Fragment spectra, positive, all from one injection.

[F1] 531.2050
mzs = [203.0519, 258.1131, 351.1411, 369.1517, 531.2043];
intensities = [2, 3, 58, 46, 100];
annotation = ["C6H12NaO6+", "", "C16H24NaO7+", "C16H26NaO8+", "C22H36NaO13+ (precursor)"]
Which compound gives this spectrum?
The ion is C22H36NaO13+. (p = 0.97). Elutes at 4.2 min.

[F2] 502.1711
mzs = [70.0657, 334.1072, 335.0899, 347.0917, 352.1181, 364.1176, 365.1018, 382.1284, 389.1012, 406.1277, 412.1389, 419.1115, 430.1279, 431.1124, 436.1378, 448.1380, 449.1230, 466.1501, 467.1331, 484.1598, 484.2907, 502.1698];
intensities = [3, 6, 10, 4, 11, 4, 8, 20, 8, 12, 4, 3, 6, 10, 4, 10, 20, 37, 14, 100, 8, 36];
annotation = ["", "C20H16NO4+", "C20H15O5+", "", "C20H18NO5+", "", "C21H17O6+", "C21H20NO6+", "C23H17O6+", "C23H20NO6+ (loss of C2H8O4)", "C22H22NO7+ (loss of C3H6O3)", "", "C25H20NO6+ (loss of H8O4)", "C25H19O7+ (loss of H9NO3)", "C24H22NO7+ (loss of CH6O3)", "C25H22NO7+ (loss of 3 H2O)", "C25H21O8+ (loss of 2 H2O + NH3)", "C25H24NO8+ (loss of 2 H2O)", "C25H23O9+ (loss of H2O + NH3)", "C25H26NO9+ (loss of H2O)", "", "C25H28NO10+ (precursor)"]
Annotation?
Best ion formula, uncertain: C25H28NO10+. (p = 0.83). Elutes at 4.3 min.

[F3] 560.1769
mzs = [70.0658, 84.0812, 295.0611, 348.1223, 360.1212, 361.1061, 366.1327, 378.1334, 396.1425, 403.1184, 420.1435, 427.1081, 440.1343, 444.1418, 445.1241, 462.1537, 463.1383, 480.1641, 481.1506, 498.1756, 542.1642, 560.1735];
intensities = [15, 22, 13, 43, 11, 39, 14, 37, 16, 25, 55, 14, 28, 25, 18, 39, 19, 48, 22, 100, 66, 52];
annotation = ["C4H8N+", "C5H10N+", "C17H11O5+", "C21H18NO4+", "C19H20O7+•", "C22H17O5+", "C21H20NO5+", "C22H20NO5+", "", "C24H19O6+", "C24H22NO6+", "", "C23H22NO8+", "C23H24O9+•", "C18H23NO12+•", "C26H24NO7+ (loss of CH6O5)", "C26H23O8+ (loss of CH7NO4)", "C26H26NO8+ (loss of CH4O4)", "C26H25O9+ (loss of CH5NO3)", "C26H28NO9+ (loss of CH2O3)", "C27H28NO11+ (loss of H2O)", "C27H30NO12+ (precursor)"]
Annotation?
Best ion formula, uncertain: C27H30NO12+. (p = 0.82). Elutes at 4.4 min.

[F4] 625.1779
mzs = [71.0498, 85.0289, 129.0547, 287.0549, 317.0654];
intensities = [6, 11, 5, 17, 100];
annotation = ["C4H7O+", "C4H5O2+", "C6H9O3+", "", "C16H13O7+"]
What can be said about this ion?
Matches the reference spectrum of isorhamnetin-3-O-rutinoside. Formula C28H32O16, ion [M+H]+, structure COc1cc(-c2oc3cc(O)cc(O)c3c(=O)c2OC2OC(COC3OC(C)C(O)C(O)C3O)C(O)C(O)C2O)ccc1O. The spectrum does not separate it from Isorhamnetin 3-O-neohesperidoside (COc1cc(-c2oc3cc(O)cc(O)c3c(=O)c2OC2OC(CO)C(O)C(O)C2OC2OC(C)C(O)C(O)C2O)ccc1O). Elutes at 4.7 min.

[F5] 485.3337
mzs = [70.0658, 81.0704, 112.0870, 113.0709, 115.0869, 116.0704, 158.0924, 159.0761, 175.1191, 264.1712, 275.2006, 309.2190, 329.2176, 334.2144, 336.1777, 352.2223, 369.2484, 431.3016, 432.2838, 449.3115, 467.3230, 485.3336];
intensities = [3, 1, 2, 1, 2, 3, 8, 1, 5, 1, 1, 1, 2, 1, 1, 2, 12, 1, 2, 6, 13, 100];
annotation = ["C4H8N+", "C6H9+", "C5H10N3+", "C5H9N2O+", "C5H11N2O+", "C5H10NO2+", "C6H12N3O2+", "C6H11N2O3+", "C6H15N4O2+", "C14H22N3O2+", "C18H27O2+", "C17H29N2O3+", "C15H29N4O4+", "", "", "C18H30N3O4+", "C18H33N4O4+", "C24H39N4O3+ (loss of 3 H2O)", "C24H38N3O4+ (loss of 2 H2O + NH3)", "C24H41N4O4+ (loss of 2 H2O)", "C24H43N4O5+ (loss of H2O)", "C24H45N4O6+ (precursor)"]
Best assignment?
C24H45N4O6+; most likely C24H44N4O6 as [M+H]+. No structure assigned. Class: Carboxylic acids and derivatives. (p = 0.96). Elutes at 4.7 min.

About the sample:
Organism or sample type: Robinia viscosa
MS platform: Orbitrap Fusion
Setting: botanical garden, adult live plants
Project: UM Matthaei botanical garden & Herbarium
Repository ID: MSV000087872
